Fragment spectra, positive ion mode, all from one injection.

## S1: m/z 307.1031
69.0344 | 4 <C4H5O+>
81.0342 | 6 <C5H5O+>
85.0298 | 24
97.0287 | 17 <C5H5O2+>
98.9750 | 3
99.0443 | 63 <C5H7O2+>
100.0464 | 4
101.0260 | 3
103.0391 | 63 <C4H7O3+>
109.0279 | 15 <C6H5O2+>
127.0388 | 100 <C6H7O3+>
128.0408 | 8
145.0185 | 2
145.0503 | 20 <C6H9O4+>
147.0441 | 10 <C9H7O2+>
149.0978 | 2
187.0619 | 6
205.0752 | 2
Annotation: Ion formula C12H19O9+; adduct and structure open. (p = 1.00). It comes off at 290 s.

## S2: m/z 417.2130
69.0717 | 3
81.0338 | 6 <C5H5O+>
85.0286 | 23 <C4H5O2+>
97.0297 | 4
99.0443 | 26 <C5H7O2+>
103.0393 | 46 <C4H7O3+>
109.0291 | 20 <C6H5O2+>
123.0426 | 5
127.0394 | 100 <C6H7O3+>
128.0437 | 5
135.1153 | 7
145.0503 | 15 <C6H9O4+>
187.0606 | 12 <C8H11O5+>
219.1385 | 4 <C14H19O2+>
237.1495 | 6 <C14H21O3+>
253.0711 | 5
271.0829 | 4 <C12H15O7+>
347.1399 | 3
Annotation: Ion formula C20H33O9+; adduct and structure open. (p = 0.97). It comes off at 290 s.

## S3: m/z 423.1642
93.0706 | 5 <C7H9+>
107.0853 | 5 <C8H11+>
135.1187 | 4
177.0081 | 5
219.0184 | 6
227.0528 | 4 <C8H12NaO6+>
237.0296 | 5
243.0499 | 4 <C10H11O7+>
271.0424 | 6 <C9H12NaO8+>
287.0403 | 6 <C11H11O9+>
289.0523 | 13
337.1635 | 14 <C16H26NaO6+>
338.1657 | 4
353.1275 | 16
379.1734 | 36 <C18H28NaO7+>
380.1767 | 11
395.1331 | 4 <C17H24NaO9+>
423.1634 | 100 <precursor>
Annotation: Likely formula C19H28O9 ([M+Na]+, ion C19H28NaO9+). Class: Prenol lipids. (p = 0.93). It comes off at 292 s.

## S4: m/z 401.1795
85.0288 | 4 <C4H5O2+>
107.0855 | 7 <C8H11+>
127.0405 | 6
135.1167 | 6 <C10H15+>
158.9975 | 3
177.0095 | 5
219.0172 | 6
237.0282 | 4
271.0434 | 8 <C9H12NaO8+>
289.0526 | 5 <C9H14NaO9+>
315.1791 | 7 <C14H28NaO6+>
349.1548 | 15
350.1565 | 5
357.1900 | 23 <C16H30NaO7+>
358.1947 | 5
367.1617 | 5
391.1648 | 5
401.1790 | 100 <precursor>
Annotation: Likely formula C17H30O9 ([M+Na]+, ion C17H30NaO9+). (p = 0.94). It comes off at 296 s.

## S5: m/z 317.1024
105.0337 | 3
119.0495 | 7 <C8H7O+>
123.0084 | 3
123.0460 | 2
147.0436 | 34 <C9H7O2+>
148.0484 | 3
149.0609 | 10 <C9H9O2+>
163.0388 | 3
168.0062 | 8
169.0136 | 100 <C7H5O5+>
170.0165 | 6
171.0220 | 2
186.0152 | 4
187.0247 | 2
197.0449 | 50 <C9H9O5+>
198.0490 | 5
289.0709 | 6 <C15H13O6+>
317.1027 | 27 <precursor>
Annotation: Likely formula C17H16O6 ([M+H]+, ion C17H17O6+). Class: Flavonoids. (p = 0.99). It comes off at 296 s.

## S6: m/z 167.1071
79.0551 | 28 <C6H7+>
91.0546 | 53 <C7H7+>
93.0699 | 73 <C7H9+>
95.0488 | 18 <C6H7O+>
103.0539 | 10 <C8H7+>
105.0453 | 43
105.0704 | 37 <C8H9+>
111.0816 | 17 <C7H11O+>
112.0516 | 10
116.0622 | 17 <C9H8+•>
119.0866 | 11 <C9H11+>
121.0643 | 15 <C8H9O+>
121.1016 | 73 <C9H13+>
129.0699 | 10
131.0858 | 58 <C10H11+>
149.0970 | 100 <C10H13O+>
150.1015 | 11
167.1074 | 16 <precursor>
Annotation: Ion formula C10H15O2+; adduct and structure open. (p = 1.00). It comes off at 300 s.

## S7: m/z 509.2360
147.0447 | 25 <C9H7O2+>
177.0551 | 6 <C10H9O3+>
203.0519 | 5
243.0488 | 11 <C8H12NaO7+>
245.0634 | 22 <C8H14NaO7+>
271.0429 | 7 <C9H12NaO8+>
287.0384 | 47 <C9H12NaO9+>
288.0413 | 5
289.0536 | 100 <C9H14NaO9+>
290.0557 | 11
295.0637 | 4
423.2297 | 5
447.2370 | 11 <C23H36NaO7+>
465.2466 | 26 <C23H38NaO8+>
466.2540 | 7
491.2276 | 43 <C24H36NaO9+>
492.2254 | 12
509.2352 | 87 <precursor>
Annotation: Likely formula C24H38O10 ([M+Na]+, ion C24H38NaO10+). (p = 0.94). It comes off at 306 s.

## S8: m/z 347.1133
137.0242 | 2
140.0113 | 2
148.0522 | 5
151.0042 | 2
151.0761 | 4
160.0544 | 2
163.0758 | 15 <C10H11O2+>
168.0049 | 7
169.0111 | 2
176.0483 | 2
183.0293 | 100 <C8H7O5+>
184.0341 | 8
186.0155 | 3
191.0708 | 53 <C11H11O3+>
192.0751 | 6
209.0440 | 2
211.0243 | 3
347.1126 | 13 <precursor>
Annotation: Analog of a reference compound (COc1ccc2c(c1)OC(c1cccc(OC)c1OC)CC2=O); mass difference +31.9898, +O2. (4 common, 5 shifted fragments) So [M+H]+ of C18H18O7. The formula is firmer than the structure. It comes off at 307 s.

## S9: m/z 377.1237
151.0749 | 2
152.0106 | 5
153.0171 | 1
163.0759 | 3
164.0835 | 1
167.0352 | 1
180.0050 | 1
182.9934 | 2
191.0709 | 17 <C11H11O3+>
192.0728 | 2
198.0161 | 23 <C8H6O6+•>
199.0222 | 2
213.0400 | 100 <C9H9O6+>
214.0432 | 10
215.0447 | 2
216.0267 | 13 <C8H8O7+•>
217.0298 | 1
377.1223 | 8 <precursor>
Annotation: Likely formula C19H20O8 ([M+H]+, ion C19H21O8+). Class: Flavonoids. (p = 0.99). It comes off at 314 s.
Possible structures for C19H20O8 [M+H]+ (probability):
- COc1ccc(C2CC(=O)c3c(O)c(OC)c(OC)c(O)c3O2)cc1OC (in silico), p=0.12
- COc1ccc(C2CC(=O)c3c(O)c(O)c(OC)c(OC)c3O2)cc1OC (in silico), p=0.04
- COc1ccc(C2CC(=O)c3c(O)c(OC)c(O)c(OC)c3O2)cc1OC (in silico), p=0.03
- not listed, p=0.81

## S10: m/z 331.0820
68.9981 | 1
95.0125 | 1
99.0437 | 11 <C5H7O2+>
105.0337 | 2
123.0071 | 3
127.0393 | 27 <C6H7O3+>
128.0468 | 1
140.0103 | 2
149.0604 | 4 <C9H9O2+>
161.0620 | 2
168.0034 | 3
183.0294 | 100 <C8H7O5+>
184.0322 | 8
186.0169 | 8
211.0249 | 53 <C9H7O6+>
212.0281 | 4
229.0344 | 13 <C9H9O7+>
331.0815 | 1 <precursor>
Annotation: Ion formula C17H15O7+; adduct and structure open. (p = 0.98). It comes off at 324 s.

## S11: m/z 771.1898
375.1085 | 14 <C19H19O8+>
376.1094 | 3
395.0739 | 2
397.0906 | 100 <C19H18NaO8+>
398.0939 | 23
399.0964 | 3
415.1003 | 1
467.0885 | 2
Annotation: Ion formula C38H36NaO16+; adduct and structure open. (p = 0.97). It comes off at 329 s.

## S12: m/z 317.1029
105.0336 | 1
121.0645 | 1 <C8H9O+>
133.0652 | 9 <C9H9O+>
137.0236 | 2
137.0598 | 1 <C8H9O2+>
140.0116 | 2
149.0597 | 5 <C9H9O2+>
155.0350 | 1
161.0599 | 29 <C10H9O2+>
162.0633 | 2
168.0058 | 8
183.0294 | 100 <C8H7O5+>
184.0330 | 8
186.0154 | 2
272.0681 | 2
300.0651 | 7
315.0875 | 13
317.1026 | 16 <precursor>
Annotation: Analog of isosakuranetin (COc1ccc(C2CC(=O)c3c(O)cc(O)cc3O2)cc1); mass difference +30.0106, +CH2O. 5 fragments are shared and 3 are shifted. Ion C17H17O6+, neutral C17H16O6. The scaffold is a hypothesis. It comes off at 331 s.

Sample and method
Source given for the study: food metagenome
Instrument: maXis
This injection: method: dilution 1x; material: chocolate mint
Data set: GFOP - subsets - Qemistree
